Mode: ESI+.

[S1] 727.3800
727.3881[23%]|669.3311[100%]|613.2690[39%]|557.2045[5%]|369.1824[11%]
No annotation. RT = 8.2 min

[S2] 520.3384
520.3403[26%] C26H51NO7P+ (precursor)|502.3300[11%] C26H49NO6P+ loss of H2O|184.0735[100%] C5H15NO4P+|104.1069[46%] C5H14NO+
lysophosphatidylcholine; LPC 18:2; C26H50NO7P; [M+H]+. RT = 6.9 min

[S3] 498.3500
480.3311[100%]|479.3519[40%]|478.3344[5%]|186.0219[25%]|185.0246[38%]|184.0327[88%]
Unassigned. RT = 7.3 min

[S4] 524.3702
524.3716[32%] C26H55NO7P+ (precursor)|506.3608[13%] C26H53NO6P+ loss of H2O|341.3053[4%]|258.1104[3%]|184.0735[100%] C5H15NO4P+|104.1069[45%] C5H14NO+
Lipid: LPC 18:0 (C26H54NO7P, [M+H]+). RT = 9.1 min

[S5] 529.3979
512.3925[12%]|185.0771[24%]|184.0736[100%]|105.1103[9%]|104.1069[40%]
No annotation. RT = 7.9 min

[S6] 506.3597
506.3613[100%] C26H53NO6P+ (precursor)|448.2919[4%]|447.2882[16%] C23H44O6P+ loss of C3H9N|311.2951[1%]|184.0739[1%] C5H15NO4P+|181.0266[2%] C5H10O5P+|163.0160[5%] C5H8O4P+|125.0002[2%] C2H6O4P+
LPC O-18:2, C26H52NO6P, [M+H]+ (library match). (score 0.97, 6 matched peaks). RT = 9.2 min

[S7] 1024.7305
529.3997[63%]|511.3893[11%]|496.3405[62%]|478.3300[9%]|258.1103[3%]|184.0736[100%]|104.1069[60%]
Not annotated. RT = 7.8 min

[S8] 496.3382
496.3405[30%] C24H51NO7P+ (precursor)|478.3300[11%] C24H49NO6P+ loss of H2O|313.2742[4%]|184.0735[100%] C5H15NO4P+|104.1069[48%] C5H14NO+
Level 3: LPC 16:0 | C24H50NO7P | [M+H]+. The spectrum gives chain length, not branching or attachment site. RT = 7.6 min

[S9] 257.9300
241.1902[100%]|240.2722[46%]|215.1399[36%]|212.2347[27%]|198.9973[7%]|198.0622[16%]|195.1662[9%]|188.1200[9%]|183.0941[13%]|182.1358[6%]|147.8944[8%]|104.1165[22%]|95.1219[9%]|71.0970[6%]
Unassigned. RT = 11.2 min

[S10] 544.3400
544.3417[39%] C28H51NO7P+ (precursor)|526.3307[11%] C28H49NO6P+ loss of H2O|485.2549[7%]|484.2526[5%]|184.0737[100%] C5H15NO4P+|104.1070[51%] C5H14NO+
[M+H]+ of LPC 20:4, C28H50NO7P (rule-based lipid annotation). Double-bond position and branching are not determined. RT = 7.2 min

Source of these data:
Instrument: LTQ Velos ETD
Method: LC-MS/MS lipidomics positive mode
Run type: pooled QC
Dataset: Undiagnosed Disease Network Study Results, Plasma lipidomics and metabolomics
